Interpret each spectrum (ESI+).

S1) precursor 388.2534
45.034/5781[C2H5O+] 87.044/543[C4H7O2+] 89.060/9999[C4H9O2+] 133.086/5439[C6H13O3+] 134.088/386 177.112/1089[C8H17O4+] 371.227/678[C16H35O9+]
ID: [M+NH4]+ of C16H34O9: Octaethylene glycol, OCCOCCOCCOCCOCCOCCOCCOCCO, or an isomer much like it. Class: Organooxygen compounds. Confidence 0.93. tR 117 s.
Chance of each structure for C16H34O9 [M+NH4]+: Octaethylene glycol, OCCOCCOCCOCCOCCOCCOCCOCCO, p=0.44; not listed, p=0.56

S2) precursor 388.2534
45.034/5161[C2H5O+] 89.060/9999[C4H9O2+] 133.085/5903[C6H13O3+] 177.111/1534[C8H17O4+] 371.227/862[C16H35O9+]
ID: [M+NH4]+ of C16H34O9: Octaethylene glycol, OCCOCCOCCOCCOCCOCCOCCOCCO, or an isomer much like it. Class: Organooxygen compounds. Confidence 0.93. tR 80 s.
Chance of each structure for C16H34O9 [M+NH4]+: Octaethylene glycol, OCCOCCOCCOCCOCCOCCOCCOCCO, p=0.44; not listed, p=0.56

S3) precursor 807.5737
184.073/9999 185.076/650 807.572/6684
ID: No annotation. tR 100 s.

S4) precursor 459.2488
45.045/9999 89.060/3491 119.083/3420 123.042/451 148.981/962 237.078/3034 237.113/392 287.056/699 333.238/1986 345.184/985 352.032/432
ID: Unknown. tR 50 s.

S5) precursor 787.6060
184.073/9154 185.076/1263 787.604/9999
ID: Unknown. tR 143 s.

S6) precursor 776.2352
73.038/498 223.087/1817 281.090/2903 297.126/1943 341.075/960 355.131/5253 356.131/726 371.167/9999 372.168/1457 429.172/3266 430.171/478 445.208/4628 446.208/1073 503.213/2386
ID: No annotation. tR 55 s.

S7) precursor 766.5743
184.073/9999[C5H15NO4P+] 766.573/6972[C44H81NO7P+ precursor]
ID: Ion formula C44H81NO7P+; adduct and structure open. Class: Glycerophospholipids. Confidence 0.90. tR 113 s.

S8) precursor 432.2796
45.034/5063[C2H5O+] 57.071/407 87.045/455[C4H7O2+] 89.060/9999[C4H9O2+] 119.083/357 131.070/301 133.086/7768[C6H13O3+] 177.112/2834[C8H17O4+] 221.136/592[C10H21O5+] 415.251/1992[C18H39O10+]
ID: [M+NH4]+ of C18H38O10: Nonaethylene glycol, OCCOCCOCCOCCOCCOCCOCCOCCOCCO, or an isomer much like it. Confidence 0.92. tR 84 s.
Chance of each structure for C18H38O10 [M+NH4]+: Nonaethylene glycol, OCCOCCOCCOCCOCCOCCOCCOCCOCCO, p=0.43; not listed, p=0.57

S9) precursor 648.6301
71.083/707 86.098/1677 184.029/641 184.072/9999 185.070/718 252.236/894 262.251/2086[C18H32N+] 264.268/6015[C18H34N+] 282.280/1501[C18H36NO+] 313.266/599 385.334/863 612.608/1363[C42H78NO+] 630.606/1499 631.619/2861
ID: Level 3: Cer 42:2;O2 | C42H81NO3 | [M+H]+. tR 60 s.

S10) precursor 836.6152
184.072/9940[C5H15NO4P+] 185.074/785 836.613/9999[C48H87NO8P+ precursor]
ID: [M+H]+ of PC 40:5, C48H86NO8P (rule-based lipid annotation). Sum composition; the individual chains are not resolved. tR 136 s.

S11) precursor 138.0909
41.040/901[C3H5+] 43.018/565[C2H3O+] 67.052/922 77.036/299 84.044/348[C4H6NO+] 93.071/704[C7H9+] 95.073/1582 96.080/839[C6H10N+] 103.053/305[C8H7+] 107.072/309 110.095/289[C7H12N+] 121.088/7040 136.074/601 138.091/9999[C8H12NO+ precursor]
ID: Ion formula C8H12NO+; adduct and structure open. Confidence 0.99. tR 44 s.
Chance of each structure: 2,4,6-Trimethylpyridine 1-oxide, Cc1cc(C)[n+]([O-])c(C)c1 as [M+H]+, p=0.17; 1-hydroxy-3,4,5-trimethylpyridin-1-ium, Cc1c[n+](O)cc(C)c1C as [M]+, p=0.09; 1-hydroxy-2,3,4-trimethylpyridin-1-ium, Cc1cc[n+](O)c(C)c1C as [M]+, p=0.09; 1-hydroxy-2,3,6-trimethylpyridin-1-ium, Cc1ccc(C)[n+](O)c1C as [M]+, p=0.08; 2,4,5-trimethyl-1-oxidopyridin-1-ium, Cc1cc(C)[n+]([O-])cc1C as [M+H]+, p=0.04; not listed, p=0.53

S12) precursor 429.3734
57.070/1682[C4H9+] 71.086/1380[C5H11+] 85.101/784[C6H13+] 149.095/695[C10H13O+] 163.111/1896[C11H15O+] 165.090/9999[C10H13O2+] 166.094/511 175.111/590[C12H15O+] 177.090/771[C11H13O2+] 191.106/1059[C12H15O2+] 205.122/1422[C13H17O2+] 219.137/903[C14H19O2+] 233.153/595[C15H21O2+] 429.372/5620[C29H49O2+ precursor]
ID: Ion formula C29H49O2+; adduct and structure open. Class: Prenol lipids. Confidence 0.99. tR 57 s.

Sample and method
Organism: Homo sapiens
MS platform: 6545 Q-TOF LC/MS
Project: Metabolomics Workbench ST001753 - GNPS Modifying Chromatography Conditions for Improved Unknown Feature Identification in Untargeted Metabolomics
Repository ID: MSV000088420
